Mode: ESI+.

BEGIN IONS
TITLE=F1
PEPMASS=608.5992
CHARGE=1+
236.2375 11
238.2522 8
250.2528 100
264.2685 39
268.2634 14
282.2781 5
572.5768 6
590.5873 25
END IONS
ceramide; Cer 39:1;O2; C39H77NO3; [M+H]+. Retention time: 663 s. Collision energy 22.5.
Annotated peaks: 236.2375: C16H30N+; 238.2522: C16H32N+; 250.2528: C17H32N+; 264.2685: C18H34N+; 268.2634: C17H34NO+; 282.2781: C18H36NO+; 572.5768: C39H74NO+; 590.5873: C39H76NO2+

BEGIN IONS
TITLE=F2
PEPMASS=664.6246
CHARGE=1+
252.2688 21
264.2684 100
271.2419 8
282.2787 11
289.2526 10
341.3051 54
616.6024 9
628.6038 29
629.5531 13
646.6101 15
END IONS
C42H82NO4+; most likely C42H81NO4 as [M+H]+. No structure assigned. Retention time: 663 s. Collision energy 22.5.
Annotated peaks: 252.2688: C17H34N+; 264.2684: C18H34N+; 271.2419: C20H31+; 282.2787: C18H36NO+; 289.2526: C20H33O+; 341.3051: C21H41O3+; 616.6024: C41H78NO2+; 628.6038: C42H78NO2+; 646.6101: C42H80NO3+

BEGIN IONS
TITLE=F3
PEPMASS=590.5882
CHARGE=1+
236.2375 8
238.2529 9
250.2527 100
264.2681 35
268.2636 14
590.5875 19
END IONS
Composition C39H76NO2+; not identified further. Likely class: Sphingolipids. May be an in-source fragment of F1. Retention time: 663 s. Collision energy 22.5.
Annotated peaks: 236.2375: C16H30N+; 238.2529: C16H32N+; 250.2527: C17H32N+; 264.2681: C18H34N+; 268.2636: C17H34NO+; 590.5875: C39H76NO2+ precursor

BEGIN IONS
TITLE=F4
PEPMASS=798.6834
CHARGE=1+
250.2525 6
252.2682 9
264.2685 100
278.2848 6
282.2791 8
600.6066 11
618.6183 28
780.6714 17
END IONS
Lipid: HexCer 18:1;O2/23:0 (C47H91NO8, [M+H]+). Retention time: 664 s. Collision energy 22.5.
Annotated peaks: 250.2525: C17H32N+; 252.2682: C17H34N+; 264.2685: C18H34N+; 278.2848: C19H36N+; 282.2791: C18H36NO+; 600.6066: C41H78NO+; 618.6183: C41H80NO2+; 780.6714: C47H90NO7+

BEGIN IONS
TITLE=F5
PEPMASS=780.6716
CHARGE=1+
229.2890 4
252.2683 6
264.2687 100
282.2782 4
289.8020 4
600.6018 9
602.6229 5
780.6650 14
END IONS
C47H90NO7+; most likely C47H91NO8 as [M+H-H2O]+. No structure assigned. Likely class: Sphingolipids. Retention time: 666 s. Collision energy 22.5.
Annotated peaks: 252.2683: C17H34N+; 264.2687: C18H34N+; 282.2782: C18H36NO+; 602.6229: C41H80NO+; 780.6650: C47H90NO7+ precursor

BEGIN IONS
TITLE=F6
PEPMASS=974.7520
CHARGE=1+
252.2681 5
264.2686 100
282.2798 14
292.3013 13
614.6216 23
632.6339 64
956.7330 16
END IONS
C54H104NO13+; most likely C54H103NO13 as [M+H]+. No structure assigned. Likely class: Sphingolipids. Retention time: 668 s. Collision energy 22.5.
Annotated peaks: 252.2681: C17H34N+; 264.2686: C18H34N+; 282.2798: C18H36NO+; 292.3013: C20H38N+; 614.6216: C42H80NO+; 632.6339: C42H82NO2+

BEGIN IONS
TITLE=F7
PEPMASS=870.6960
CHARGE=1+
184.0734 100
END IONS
phosphatidylcholine; PC 42:2; C50H96NO8P; [M+H]+. Retention time: 668 s. Collision energy 22.5.
Annotated peaks: 184.0734: C5H15NO4P+

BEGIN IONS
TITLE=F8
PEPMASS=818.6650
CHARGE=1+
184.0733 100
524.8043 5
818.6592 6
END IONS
Lipid: PC 38:0 (C46H92NO8P, [M+H]+). Retention time: 668 s. Collision energy 22.5.
Annotated peaks: 184.0733: C5H15NO4P+; 818.6592: C46H93NO8P+ precursor

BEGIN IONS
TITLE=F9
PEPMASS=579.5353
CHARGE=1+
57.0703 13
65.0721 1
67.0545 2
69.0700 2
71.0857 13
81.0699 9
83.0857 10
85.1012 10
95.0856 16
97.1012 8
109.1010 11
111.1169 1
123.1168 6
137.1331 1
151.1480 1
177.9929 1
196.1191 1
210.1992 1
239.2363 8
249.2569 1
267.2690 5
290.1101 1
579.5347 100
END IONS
Composition C37H71O4+; not identified further. Likely class: Glycerolipids. Retention time: 671 s. Collision energy 22.5.
Annotated peaks: 57.0703: C4H9+; 67.0545: C5H7+; 69.0700: C5H9+; 71.0857: C5H11+; 81.0699: C6H9+; 83.0857: C6H11+; 85.1012: C6H13+; 95.0856: C7H11+; 97.1012: C7H13+; 109.1010: C8H13+; 111.1169: C8H15+; 123.1168: C9H15+; 137.1331: C10H17+; 151.1480: C11H19+; 239.2363: C16H31O+; 249.2569: C18H33+; 267.2690: C18H35O+; 579.5347: C37H71O4+ precursor

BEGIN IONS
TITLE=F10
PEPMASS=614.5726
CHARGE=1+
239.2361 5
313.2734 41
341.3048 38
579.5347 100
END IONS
[M+NH4]+ of DG 16:0_18:0, C37H72O5 (rule-based lipid annotation). Retention time: 671 s. Collision energy 22.5.
Annotated peaks: 239.2361: C16H31O+; 313.2734: C19H37O3+; 341.3048: C21H41O3+; 579.5347: C37H71O4+

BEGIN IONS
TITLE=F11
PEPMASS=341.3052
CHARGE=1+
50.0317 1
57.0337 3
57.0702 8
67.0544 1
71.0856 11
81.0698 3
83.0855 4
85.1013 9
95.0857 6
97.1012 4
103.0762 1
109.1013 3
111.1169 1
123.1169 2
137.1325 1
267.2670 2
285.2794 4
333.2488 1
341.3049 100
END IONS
Composition C21H41O3+; not identified further. Likely class: Glycerolipids. Possibly an in-source product of F10. Retention time: 673 s. Collision energy 22.5.
Annotated peaks: 57.0337: C3H5O+; 57.0702: C4H9+; 67.0544: C5H7+; 71.0856: C5H11+; 81.0698: C6H9+; 83.0855: C6H11+; 85.1013: C6H13+; 95.0857: C7H11+; 97.1012: C7H13+; 103.0762: C5H11O2+; 109.1013: C8H13+; 111.1169: C8H15+; 123.1169: C9H15+; 137.1325: C10H17+; 267.2670: C18H35O+; 285.2794: C18H37O2+; 341.3049: C21H41O3+ precursor

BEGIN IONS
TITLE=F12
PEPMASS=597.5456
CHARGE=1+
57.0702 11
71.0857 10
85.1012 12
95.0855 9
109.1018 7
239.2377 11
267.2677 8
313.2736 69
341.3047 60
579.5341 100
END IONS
Ion formula probably C37H73O5+. Retention time: 673 s. Collision energy 22.5.
Annotated peaks: 57.0702: C4H9+; 71.0857: C5H11+; 85.1012: C6H13+; 95.0855: C7H11+; 109.1018: C8H13+; 239.2377: C16H31O+; 267.2677: C18H35O+; 313.2736: C19H37O3+; 341.3047: C21H41O3+; 579.5341: C37H71O4+

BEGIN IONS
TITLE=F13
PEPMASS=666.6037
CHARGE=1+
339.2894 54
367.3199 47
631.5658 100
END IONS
Lipid: DG 18:1_20:1 (C41H76O5, [M+NH4]+). Chain lengths come from the fragments; sn-positions and double-bond positions are open. Retention time: 673 s. Collision energy 22.5.
Annotated peaks: 339.2894: C21H39O3+; 367.3199: C23H43O3+; 631.5658: C41H75O4+

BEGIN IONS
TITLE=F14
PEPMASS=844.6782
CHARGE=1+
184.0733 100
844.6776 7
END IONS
C48H95NO8P+; most likely C48H94NO8P as [M+H]+. No structure assigned. Likely class: Glycerophospholipids. Retention time: 674 s. Collision energy 22.5.
Annotated peaks: 184.0733: C5H15NO4P+; 844.6776: C48H95NO8P+ precursor

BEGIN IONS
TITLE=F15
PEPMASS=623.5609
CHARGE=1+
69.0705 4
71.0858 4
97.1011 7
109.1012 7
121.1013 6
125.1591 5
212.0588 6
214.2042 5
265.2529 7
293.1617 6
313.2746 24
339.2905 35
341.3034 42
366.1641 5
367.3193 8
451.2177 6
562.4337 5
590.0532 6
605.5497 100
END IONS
C39H75O5+; most likely C39H74O5 as [M+H]+. No structure assigned. Likely class: Glycerolipids. Retention time: 676 s. Collision energy 22.5.
Annotated peaks: 69.0705: C5H9+; 71.0858: C5H11+; 97.1011: C7H13+; 109.1012: C8H13+; 121.1013: C9H13+; 265.2529: C18H33O+; 313.2746: C19H37O3+; 339.2905: C21H39O3+; 341.3034: C21H41O3+; 367.3193: C23H43O3+; 605.5497: C39H73O4+

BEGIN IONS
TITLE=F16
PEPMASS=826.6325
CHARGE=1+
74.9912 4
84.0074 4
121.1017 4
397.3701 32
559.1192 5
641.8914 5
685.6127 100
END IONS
[M+H]+ of PE 42:3, C47H88NO8P (rule-based lipid annotation). Retention time: 677 s. Collision energy 22.5.
Annotated peaks: 84.0074: C3H2NO2+; 121.1017: C9H13+; 397.3701: C28H47N+•; 685.6127: C45H81O4+

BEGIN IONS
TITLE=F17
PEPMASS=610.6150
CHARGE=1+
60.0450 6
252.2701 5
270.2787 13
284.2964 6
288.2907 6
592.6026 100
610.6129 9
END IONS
C39H80NO3+; most likely C39H79NO3 as [M+H]+. No structure assigned. Likely class: Sphingolipids. Retention time: 679 s. Collision energy 22.5.
Annotated peaks: 60.0450: C2H6NO+; 252.2701: C17H34N+; 270.2787: C17H36NO+; 284.2964: C18H38NO+; 288.2907: C17H38NO2+; 592.6026: C39H78NO2+; 610.6129: C39H80NO3+ precursor

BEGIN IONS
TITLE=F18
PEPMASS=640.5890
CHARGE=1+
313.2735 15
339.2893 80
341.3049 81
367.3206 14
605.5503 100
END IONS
DG 18:0_18:1, C39H74O5, [M+NH4]+; diacylglycerol by its class-specific fragments. Retention time: 679 s. Collision energy 22.5.
Annotated peaks: 313.2735: C19H37O3+; 339.2893: C21H39O3+; 341.3049: C21H41O3+; 367.3206: C23H43O3+; 605.5503: C39H73O4+

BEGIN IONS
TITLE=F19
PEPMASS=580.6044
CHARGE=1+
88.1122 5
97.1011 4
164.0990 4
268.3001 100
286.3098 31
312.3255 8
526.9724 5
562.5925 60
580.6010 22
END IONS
C38H78NO2+; most likely C38H77NO2 as [M+H]+. No structure assigned. Retention time: 680 s. Collision energy 22.5.
Ranked candidates for C38H77NO2 [M+H]+: 0.29 N-[(2S,3R)-3-hydroxyoctadecan-2-yl]icosanamide, CCCCCCCCCCCCCCCCCCCC(=O)NC(C)C(O)CCCCCCCCCCCCCCC; 0.10 N-(1-hydroxyoctadecan-2-yl)icosanamide, CCCCCCCCCCCCCCCCCCCC(=O)NC(CO)CCCCCCCCCCCCCCCC; 0.61 none of these
Annotated peaks: 88.1122: C5H14N+; 97.1011: C7H13+; 268.3001: C18H38N+; 286.3098: C18H40NO+; 312.3255: C20H42NO+; 562.5925: C38H76NO+; 580.6010: C38H78NO2+ precursor

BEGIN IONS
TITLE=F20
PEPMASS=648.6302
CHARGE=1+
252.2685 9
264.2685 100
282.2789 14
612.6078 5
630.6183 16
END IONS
ceramide; Cer 18:1;O2/24:1; C42H81NO3; [M+H]+. Retention time: 684 s. Collision energy 22.5.
Annotated peaks: 252.2685: C17H34N+; 264.2685: C18H34N+; 282.2789: C18H36NO+; 612.6078: C42H78NO+; 630.6183: C42H80NO2+

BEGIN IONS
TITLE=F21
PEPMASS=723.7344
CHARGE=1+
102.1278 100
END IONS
Ion C46H95N2O3+; neutral C46H94N2O3, RDBE 1; structure open. Retention time: 685 s. Collision energy 22.5.
Annotated peaks: 102.1278: C6H16N+

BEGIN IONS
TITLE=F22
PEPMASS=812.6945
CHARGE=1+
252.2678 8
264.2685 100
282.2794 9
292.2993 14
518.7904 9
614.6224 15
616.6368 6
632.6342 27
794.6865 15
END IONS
HexCer 18:1;O2/24:0, C48H93NO8, [M+H]+; hexosylceramide by its class-specific fragments. Retention time: 686 s. Collision energy 22.5.
Annotated peaks: 252.2678: C17H34N+; 264.2685: C18H34N+; 282.2794: C18H36NO+; 292.2993: C20H38N+; 614.6224: C42H80NO+; 616.6368: C42H82NO+; 632.6342: C42H82NO2+; 794.6865: C48H92NO7+

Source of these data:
Source: Homo sapiens
Acquired on: Thermo Q Exactive Orbitrap
Study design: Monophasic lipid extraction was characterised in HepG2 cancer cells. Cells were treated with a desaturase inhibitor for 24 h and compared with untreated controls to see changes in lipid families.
Sample: time: 24 h; method: Reversed phase; Acquity CSH C18 (100 x 2.1mm, 1.7um); material: HepG2 cells; treatment: desaturase inhibitor; strain: HepG2
Study: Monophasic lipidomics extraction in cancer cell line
